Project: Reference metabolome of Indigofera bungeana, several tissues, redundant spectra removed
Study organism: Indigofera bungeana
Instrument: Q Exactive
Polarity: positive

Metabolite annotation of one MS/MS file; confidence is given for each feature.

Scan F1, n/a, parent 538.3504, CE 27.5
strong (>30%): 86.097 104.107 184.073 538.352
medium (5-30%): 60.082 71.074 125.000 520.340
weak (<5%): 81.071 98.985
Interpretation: [M+H]+ of LPC 18:1;O, C26H52NO8P. Estimated probability 0.90.
Peak assignments: 538.352 C26H53NO8P+ precursor | 520.340 C26H51NO7P+ loss of H2O | 184.073 C5H15NO4P+ | 125.000 C2H6O4P+ | 104.107 C5H14NO+ | 86.097 C5H12N+ | 81.071 C6H9+ | 60.082 C3H10N+

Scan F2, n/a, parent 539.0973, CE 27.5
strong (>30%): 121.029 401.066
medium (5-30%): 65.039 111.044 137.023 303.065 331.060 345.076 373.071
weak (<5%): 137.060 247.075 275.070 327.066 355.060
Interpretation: Likely formula C30H18O10 ([M+H]+, ion C30H19O10+). Estimated probability 0.92.
Peak assignments: 401.066 C23H13O7+ | 373.071 C22H13O6+ | 345.076 C21H13O5+ | 331.060 C20H11O5+ | 303.065 C19H11O4+ | 275.070 C18H11O3+ | 137.023 C7H5O3+ | 121.029 C7H5O2+ | 111.044 C6H7O2+ | 65.039 C5H5+
Candidates for C30H18O10 [M+H]+, with the chance of each: O=c1cc(-c2ccc(O)c(O)c2-c2c(O)cc(O)c3c(=O)cc(-c4ccc(O)cc4)oc23)oc2cc(O)ccc12 0.07 | O=C1C(=C(C(=C2Oc3cc(O)ccc3C2=O)c2ccc(O)c(O)c2)c2ccc(O)c(O)c2)Oc2cc(O)ccc21 0.04 | O=C(c1ccc(O)cc1O)c1c(-c2ccc(O)cc2)oc2c(-c3coc4cc(O)ccc4c3=O)c(O)cc(O)c12 (in silico) 0.03 | not listed 0.86

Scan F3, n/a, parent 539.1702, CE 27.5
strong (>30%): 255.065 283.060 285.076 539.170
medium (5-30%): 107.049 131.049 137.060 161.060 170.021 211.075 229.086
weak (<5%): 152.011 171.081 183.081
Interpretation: Likely formula C32H26O8 ([M+H]+, ion C32H27O8+). Estimated probability 0.95.
Peak assignments: 539.170 C32H27O8+ precursor | 285.076 C16H13O5+ | 283.060 C16H11O5+ | 255.065 C15H11O4+ | 229.086 C14H13O3+ | 211.075 C14H11O2+ | 183.081 C13H11O+ | 171.081 C12H11O+ | 161.060 C10H9O2+ | 137.060 C8H9O2+ | 131.049 C9H7O+ | 107.049 C7H7O+

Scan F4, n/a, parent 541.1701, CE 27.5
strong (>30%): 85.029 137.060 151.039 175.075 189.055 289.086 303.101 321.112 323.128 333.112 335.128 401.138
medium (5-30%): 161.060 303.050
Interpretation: Best ion formula, uncertain: C28H29O11+. Estimated probability 0.86.
Peak assignments: 401.138 C25H21O5+ | 335.128 C21H19O4+ | 333.112 C21H17O4+ | 323.128 C20H19O4+ | 321.112 C20H17O4+ | 303.101 C20H15O3+ | 303.050 C15H11O7+ | 289.086 C19H13O3+ | 189.055 C11H9O3+ | 175.075 C11H11O2+ | 161.060 C10H9O2+ | 151.039 C8H7O3+ | 137.060 C8H9O2+ | 85.029 C4H5O2+

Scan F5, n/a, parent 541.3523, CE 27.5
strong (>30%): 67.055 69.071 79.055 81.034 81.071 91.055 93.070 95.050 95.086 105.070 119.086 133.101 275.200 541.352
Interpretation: Ion formula C33H49O6+; adduct and structure open. Estimated probability 0.97.
Peak assignments: 541.352 C33H49O6+ precursor | 275.200 C18H27O2+ | 133.101 C10H13+ | 119.086 C9H11+ | 105.070 C8H9+ | 95.086 C7H11+ | 95.050 C6H7O+ | 93.070 C7H9+ | 91.055 C7H7+ | 81.071 C6H9+ | 81.034 C5H5O+ | 79.055 C6H7+ | 69.071 C5H9+ | 67.055 C5H7+

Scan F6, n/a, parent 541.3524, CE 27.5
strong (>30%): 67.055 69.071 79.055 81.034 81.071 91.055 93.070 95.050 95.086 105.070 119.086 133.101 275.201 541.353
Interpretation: Ion formula C33H49O6+; adduct and structure open. Estimated probability 0.97.
Peak assignments: 541.353 C33H49O6+ precursor | 275.201 C18H27O2+ | 133.101 C10H13+ | 119.086 C9H11+ | 105.070 C8H9+ | 95.086 C7H11+ | 95.050 C6H7O+ | 93.070 C7H9+ | 91.055 C7H7+ | 81.071 C6H9+ | 81.034 C5H5O+ | 79.055 C6H7+ | 69.071 C5H9+ | 67.055 C5H7+

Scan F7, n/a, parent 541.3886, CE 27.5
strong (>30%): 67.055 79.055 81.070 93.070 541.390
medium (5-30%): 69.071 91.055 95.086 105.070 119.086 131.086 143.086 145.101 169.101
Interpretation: Ion formula C34H53O5+; adduct and structure open. Estimated probability 0.95.
Peak assignments: 541.390 C34H53O5+ precursor | 169.101 C13H13+ | 145.101 C11H13+ | 143.086 C11H11+ | 131.086 C10H11+ | 119.086 C9H11+ | 105.070 C8H9+ | 95.086 C7H11+ | 93.070 C7H9+ | 91.055 C7H7+ | 81.070 C6H9+ | 79.055 C6H7+ | 69.071 C5H9+ | 67.055 C5H7+

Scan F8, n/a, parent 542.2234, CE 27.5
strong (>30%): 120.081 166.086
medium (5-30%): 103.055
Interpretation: Best ion formula, uncertain: C25H36NO12+. Estimated probability 0.63.
Peak assignments: 166.086 C9H12NO2+ | 120.081 C8H10N+ | 103.055 C8H7+

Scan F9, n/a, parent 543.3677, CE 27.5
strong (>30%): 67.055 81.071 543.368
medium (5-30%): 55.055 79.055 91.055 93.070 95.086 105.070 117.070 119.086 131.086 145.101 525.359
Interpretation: Ion formula C33H51O6+; adduct and structure open. Estimated probability 0.98.
Peak assignments: 543.368 C33H51O6+ precursor | 525.359 C33H49O5+ loss of H2O | 145.101 C11H13+ | 131.086 C10H11+ | 119.086 C9H11+ | 117.070 C9H9+ | 105.070 C8H9+ | 95.086 C7H11+ | 93.070 C7H9+ | 91.055 C7H7+ | 81.071 C6H9+ | 79.055 C6H7+ | 67.055 C5H7+ | 55.055 C4H7+

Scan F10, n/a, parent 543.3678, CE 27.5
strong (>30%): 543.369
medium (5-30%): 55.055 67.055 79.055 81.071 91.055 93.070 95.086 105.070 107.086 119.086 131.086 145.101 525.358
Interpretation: Ion formula C33H51O6+; adduct and structure open. Estimated probability 0.98.
Peak assignments: 543.369 C33H51O6+ precursor | 525.358 C33H49O5+ loss of H2O | 145.101 C11H13+ | 131.086 C10H11+ | 119.086 C9H11+ | 107.086 C8H11+ | 105.070 C8H9+ | 95.086 C7H11+ | 93.070 C7H9+ | 91.055 C7H7+ | 81.071 C6H9+ | 79.055 C6H7+ | 67.055 C5H7+ | 55.055 C4H7+

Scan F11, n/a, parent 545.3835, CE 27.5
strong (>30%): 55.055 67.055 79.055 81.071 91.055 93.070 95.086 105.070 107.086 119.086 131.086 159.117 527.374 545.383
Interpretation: Ion formula C33H53O6+; adduct and structure open. Estimated probability 0.94.
Peak assignments: 545.383 C33H53O6+ precursor | 527.374 C33H51O5+ loss of H2O | 159.117 C12H15+ | 131.086 C10H11+ | 119.086 C9H11+ | 107.086 C8H11+ | 105.070 C8H9+ | 95.086 C7H11+ | 93.070 C7H9+ | 91.055 C7H7+ | 81.071 C6H9+ | 79.055 C6H7+ | 67.055 C5H7+ | 55.055 C4H7+

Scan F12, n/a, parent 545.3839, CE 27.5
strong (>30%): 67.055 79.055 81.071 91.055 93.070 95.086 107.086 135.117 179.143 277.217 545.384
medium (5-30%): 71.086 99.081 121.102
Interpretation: Ion formula C33H53O6+; adduct and structure open. Estimated probability 0.91.
Peak assignments: 545.384 C33H53O6+ precursor | 277.217 C18H29O2+ | 179.143 C12H19O+ | 135.117 C10H15+ | 121.102 C9H13+ | 107.086 C8H11+ | 99.081 C6H11O+ | 95.086 C7H11+ | 93.070 C7H9+ | 91.055 C7H7+ | 81.071 C6H9+ | 79.055 C6H7+ | 71.086 C5H11+ | 67.055 C5H7+

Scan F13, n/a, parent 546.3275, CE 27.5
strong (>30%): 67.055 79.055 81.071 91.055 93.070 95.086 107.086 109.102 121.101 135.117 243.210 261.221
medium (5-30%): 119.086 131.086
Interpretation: Likely formula C27H44O10 ([M+NH4]+, ion C27H48NO10+). Likely class: Fatty Acyls. Estimated probability 0.92.
Peak assignments: 261.221 C18H29O+ | 243.210 C18H27+ | 135.117 C10H15+ | 131.086 C10H11+ | 121.101 C9H13+ | 119.086 C9H11+ | 109.102 C8H13+ | 107.086 C8H11+ | 95.086 C7H11+ | 93.070 C7H9+ | 91.055 C7H7+ | 81.071 C6H9+ | 79.055 C6H7+ | 67.055 C5H7+

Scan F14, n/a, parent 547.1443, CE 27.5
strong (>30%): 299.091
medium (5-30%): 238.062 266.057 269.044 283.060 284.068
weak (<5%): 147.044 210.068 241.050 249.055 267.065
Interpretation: Likely formula C26H26O13 ([M+H]+, ion C26H27O13+). Estimated probability 0.97.
Peak assignments: 299.091 C17H15O5+ | 284.068 C16H12O5+• | 283.060 C16H11O5+ | 269.044 C15H9O5+ | 267.065 C16H11O4+ | 266.057 C16H10O4+•

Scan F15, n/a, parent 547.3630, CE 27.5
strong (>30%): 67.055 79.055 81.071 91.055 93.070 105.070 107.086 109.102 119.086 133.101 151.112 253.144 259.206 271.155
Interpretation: Ion formula C32H51O7+; adduct and structure open. Estimated probability 0.96.
Peak assignments: 271.155 C14H23O5+ | 259.206 C18H27O+ | 253.144 C14H21O4+ | 151.112 C10H15O+ | 133.101 C10H13+ | 119.086 C9H11+ | 109.102 C8H13+ | 107.086 C8H11+ | 105.070 C8H9+ | 93.070 C7H9+ | 91.055 C7H7+ | 81.071 C6H9+ | 79.055 C6H7+ | 67.055 C5H7+

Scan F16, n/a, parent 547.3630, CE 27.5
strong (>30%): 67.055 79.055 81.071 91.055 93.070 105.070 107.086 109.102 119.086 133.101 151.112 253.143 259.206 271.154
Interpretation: Ion formula C32H51O7+; adduct and structure open. Estimated probability 0.96.
Peak assignments: 271.154 C14H23O5+ | 259.206 C18H27O+ | 253.143 C14H21O4+ | 151.112 C10H15O+ | 133.101 C10H13+ | 119.086 C9H11+ | 109.102 C8H13+ | 107.086 C8H11+ | 105.070 C8H9+ | 93.070 C7H9+ | 91.055 C7H7+ | 81.071 C6H9+ | 79.055 C6H7+ | 67.055 C5H7+

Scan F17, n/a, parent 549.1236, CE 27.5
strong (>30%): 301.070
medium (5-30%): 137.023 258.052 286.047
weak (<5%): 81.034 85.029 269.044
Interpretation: Likely formula C25H24O14 ([M+H]+, ion C25H25O14+). Estimated probability 0.97.
Peak assignments: 301.070 C16H13O6+ | 286.047 C15H10O6+• | 269.044 C15H9O5+ | 137.023 C7H5O3+
Candidates for C25H24O14 [M+H]+, with the chance of each: COc1cc(O)c2c(=O)c(OC3OC(COC(=O)CC(=O)O)C(O)C(O)C3O)c(-c3ccc(O)cc3)oc2c1 (in silico) 0.12 | not listed 0.88

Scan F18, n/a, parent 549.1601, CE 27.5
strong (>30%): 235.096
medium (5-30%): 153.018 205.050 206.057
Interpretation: Ion formula C26H29O13+; adduct and structure open. Estimated probability 1.00.
Peak assignments: 235.096 C13H15O4+ | 206.057 C11H10O4+• | 205.050 C11H9O4+ | 153.018 C7H5O4+

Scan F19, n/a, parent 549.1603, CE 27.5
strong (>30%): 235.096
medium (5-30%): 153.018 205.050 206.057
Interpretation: Ion formula C26H29O13+; adduct and structure open. Estimated probability 1.00.
Peak assignments: 235.096 C13H15O4+ | 206.057 C11H10O4+• | 205.050 C11H9O4+ | 153.018 C7H5O4+

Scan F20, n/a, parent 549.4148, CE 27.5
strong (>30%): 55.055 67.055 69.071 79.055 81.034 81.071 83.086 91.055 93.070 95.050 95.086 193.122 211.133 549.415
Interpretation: Ion formula C33H57O6+; adduct and structure open. Estimated probability 0.98.
Peak assignments: 549.415 C33H57O6+ precursor | 211.133 C12H19O3+ | 193.122 C12H17O2+ | 95.086 C7H11+ | 95.050 C6H7O+ | 93.070 C7H9+ | 91.055 C7H7+ | 83.086 C6H11+ | 81.071 C6H9+ | 81.034 C5H5O+ | 79.055 C6H7+ | 69.071 C5H9+ | 67.055 C5H7+ | 55.055 C4H7+

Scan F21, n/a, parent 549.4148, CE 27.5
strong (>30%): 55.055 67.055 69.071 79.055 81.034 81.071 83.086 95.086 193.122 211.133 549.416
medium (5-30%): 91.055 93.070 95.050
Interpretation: Ion formula C33H57O6+; adduct and structure open. Likely class: Glycerolipids. Estimated probability 0.98.
Peak assignments: 549.416 C33H57O6+ precursor | 211.133 C12H19O3+ | 193.122 C12H17O2+ | 95.086 C7H11+ | 95.050 C6H7O+ | 93.070 C7H9+ | 91.055 C7H7+ | 83.086 C6H11+ | 81.071 C6H9+ | 81.034 C5H5O+ | 79.055 C6H7+ | 69.071 C5H9+ | 67.055 C5H7+ | 55.055 C4H7+

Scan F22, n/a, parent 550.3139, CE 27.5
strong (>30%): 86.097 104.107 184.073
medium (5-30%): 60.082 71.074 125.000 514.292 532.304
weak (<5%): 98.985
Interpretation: Ion formula C26H49NO9P+; adduct and structure open. Likely class: Glycerophospholipids. Estimated probability 0.93.
Peak assignments: 532.304 C26H47NO8P+ loss of H2O | 514.292 C26H45NO7P+ loss of 2 H2O | 184.073 C5H15NO4P+ | 125.000 C2H6O4P+ | 104.107 C5H14NO+ | 98.985 H4O4P+ | 86.097 C5H12N+ | 60.082 C3H10N+

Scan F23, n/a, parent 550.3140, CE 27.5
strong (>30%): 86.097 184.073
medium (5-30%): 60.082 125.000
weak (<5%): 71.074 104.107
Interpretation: Ion formula C26H49NO9P+; adduct and structure open. Likely class: Glycerophospholipids. Estimated probability 0.93.
Peak assignments: 184.073 C5H15NO4P+ | 125.000 C2H6O4P+ | 104.107 C5H14NO+ | 86.097 C5H12N+ | 60.082 C3H10N+

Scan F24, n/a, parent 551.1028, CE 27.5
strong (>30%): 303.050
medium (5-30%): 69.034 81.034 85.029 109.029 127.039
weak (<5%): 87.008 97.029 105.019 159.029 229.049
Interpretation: Putatively Quercetin 3-O-malonylglucoside (C24H22O15, [M+H]+): O=C(O)CC(=O)OCC1OC(Oc2c(-c3ccc(O)c(O)c3)oc3cc(O)cc(O)c3c2=O)C(O)C(O)C1O Isomers are not excluded.
Peak assignments: 303.050 C15H11O7+ | 229.049 C13H9O4+ | 159.029 C6H7O5+ | 127.039 C6H7O3+ | 109.029 C6H5O2+ | 105.019 C3H5O4+ | 97.029 C5H5O2+ | 87.008 C3H3O3+ | 85.029 C4H5O2+ | 81.034 C5H5O+ | 69.034 C4H5O+

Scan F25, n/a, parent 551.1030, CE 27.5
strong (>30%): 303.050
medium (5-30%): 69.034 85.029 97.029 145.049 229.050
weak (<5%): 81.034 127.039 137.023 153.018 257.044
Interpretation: Quercetin 3-O-malonylglucoside, C24H22O15, [M+H]+, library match (level 2). SMILES O=C(O)CC(=O)OCC1OC(Oc2c(-c3ccc(O)c(O)c3)oc3cc(O)cc(O)c3c2=O)C(O)C(O)C1O Regioisomers cannot be ruled out by MS2.
Peak assignments: 303.050 C15H11O7+ | 257.044 C14H9O5+ | 229.050 C13H9O4+ | 153.018 C7H5O4+ | 145.049 C6H9O4+ | 137.023 C7H5O3+ | 127.039 C6H7O3+ | 97.029 C5H5O2+ | 85.029 C4H5O2+ | 81.034 C5H5O+ | 69.034 C4H5O+

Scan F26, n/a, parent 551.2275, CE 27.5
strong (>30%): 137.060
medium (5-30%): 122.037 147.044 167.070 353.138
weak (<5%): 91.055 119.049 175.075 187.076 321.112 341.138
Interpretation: Likely formula C31H34O9 ([M+H]+, ion C31H35O9+). Estimated probability 0.72.
Peak assignments: 353.138 C21H21O5+ | 187.076 C12H11O2+ | 167.070 C9H11O3+ | 147.044 C9H7O2+ | 137.060 C8H9O2+ | 119.049 C8H7O+

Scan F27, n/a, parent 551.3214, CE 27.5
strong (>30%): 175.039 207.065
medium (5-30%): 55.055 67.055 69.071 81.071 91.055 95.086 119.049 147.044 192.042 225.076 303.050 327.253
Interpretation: Likely formula C30H46O9 ([M+H]+, ion C30H47O9+). Estimated probability 0.95.
Peak assignments: 327.253 C19H35O4+ | 303.050 C15H11O7+ | 225.076 C11H13O5+ | 207.065 C11H11O4+ | 192.042 C10H8O4+• | 175.039 C10H7O3+ | 147.044 C9H7O2+ | 119.049 C8H7O+ | 95.086 C7H11+ | 91.055 C7H7+ | 81.071 C6H9+ | 69.071 C5H9+ | 67.055 C5H7+ | 55.055 C4H7+

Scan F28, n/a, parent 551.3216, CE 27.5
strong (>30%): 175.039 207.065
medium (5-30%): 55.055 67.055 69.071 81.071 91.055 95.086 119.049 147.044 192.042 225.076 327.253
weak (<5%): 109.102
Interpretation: Likely formula C30H46O9 ([M+H]+, ion C30H47O9+). Estimated probability 0.95.
Peak assignments: 327.253 C19H35O4+ | 225.076 C11H13O5+ | 207.065 C11H11O4+ | 175.039 C10H7O3+ | 147.044 C9H7O2+ | 119.049 C8H7O+ | 109.102 C8H13+ | 95.086 C7H11+ | 91.055 C7H7+ | 81.071 C6H9+ | 69.071 C5H9+ | 67.055 C5H7+ | 55.055 C4H7+

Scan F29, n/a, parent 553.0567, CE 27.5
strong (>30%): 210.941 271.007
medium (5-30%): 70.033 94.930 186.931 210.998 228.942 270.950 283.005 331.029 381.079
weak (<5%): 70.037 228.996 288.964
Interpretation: No confident match or formula.

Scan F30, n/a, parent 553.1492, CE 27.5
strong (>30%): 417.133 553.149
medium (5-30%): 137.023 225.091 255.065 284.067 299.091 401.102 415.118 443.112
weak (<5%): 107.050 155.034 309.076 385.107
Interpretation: Likely formula C32H24O9 ([M+H]+, ion C32H25O9+). Estimated probability 0.94.
Peak assignments: 553.149 C32H25O9+ precursor | 443.112 C26H19O7+ | 417.133 C25H21O6+ | 415.118 C25H19O6+ | 401.102 C24H17O6+ | 309.076 C18H13O5+ | 299.091 C17H15O5+ | 255.065 C15H11O4+ | 225.091 C15H13O2+ | 155.034 C7H7O4+ | 137.023 C7H5O3+ | 107.050 C7H7O+
Candidates for C32H24O9 [M+H]+, with the chance of each: COc1ccc(-c2coc3c(C4C(=O)c5ccc(O)cc5OC4c4ccc(O)cc4)c(OC)cc(O)c3c2=O)cc1 (in silico) 0.07 | COc1ccc(-c2cc(=O)c3c(O)cc(OC)c(C4C(=O)c5ccc(O)cc5OC4c4ccc(O)cc4)c3o2)cc1 (in silico) 0.05 | not listed 0.88

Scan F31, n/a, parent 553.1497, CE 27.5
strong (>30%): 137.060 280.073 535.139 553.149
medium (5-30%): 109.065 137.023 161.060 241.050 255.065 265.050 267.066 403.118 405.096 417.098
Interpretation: Ion formula C32H25O9+; adduct and structure open. Estimated probability 0.97.
Peak assignments: 553.149 C32H25O9+ precursor | 535.139 C32H23O8+ loss of H2O | 417.098 C24H17O7+ | 405.096 C23H17O7+ | 403.118 C24H19O6+ | 280.073 C17H12O4+• | 267.066 C16H11O4+ | 265.050 C16H9O4+ | 255.065 C15H11O4+ | 241.050 C14H9O4+ | 161.060 C10H9O2+ | 137.060 C8H9O2+ | 137.023 C7H5O3+ | 109.065 C7H9O+

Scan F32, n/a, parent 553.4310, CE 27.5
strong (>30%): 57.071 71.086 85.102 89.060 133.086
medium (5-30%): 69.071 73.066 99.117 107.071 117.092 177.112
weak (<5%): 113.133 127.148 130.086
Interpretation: Ion formula C29H61O9+; adduct and structure open. Estimated probability 0.99.
Peak assignments: 177.112 C8H17O4+ | 133.086 C6H13O3+ | 117.092 C6H13O2+ | 113.133 C8H17+ | 107.071 C4H11O3+ | 99.117 C7H15+ | 89.060 C4H9O2+ | 85.102 C6H13+ | 73.066 C4H9O+ | 71.086 C5H11+ | 69.071 C5H9+ | 57.071 C4H9+

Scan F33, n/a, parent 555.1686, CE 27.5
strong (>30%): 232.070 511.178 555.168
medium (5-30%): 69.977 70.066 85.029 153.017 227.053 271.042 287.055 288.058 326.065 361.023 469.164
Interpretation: Likely formula C23H32O14 ([M+Na]+, ion C23H32NaO14+). Estimated probability 0.94.
Peak assignments: 555.168 C23H32NaO14+ precursor | 511.178 C22H32NaO12+ loss of CO2 | 287.055 C15H11O6+ | 271.042 C9H12NaO8+ | 232.070 C11H13NaO4+• | 227.053 C8H12NaO6+ | 153.017 C7H5O4+ | 85.029 C4H5O2+
Candidates for C23H32O14 [M+Na]+, with the chance of each: COc1cc(C=CCO)cc(OC)c1OC(CO)COC1OC(COC(=O)CC(=O)O)C(O)C(O)C1O (in silico) 0.19 | not listed 0.81
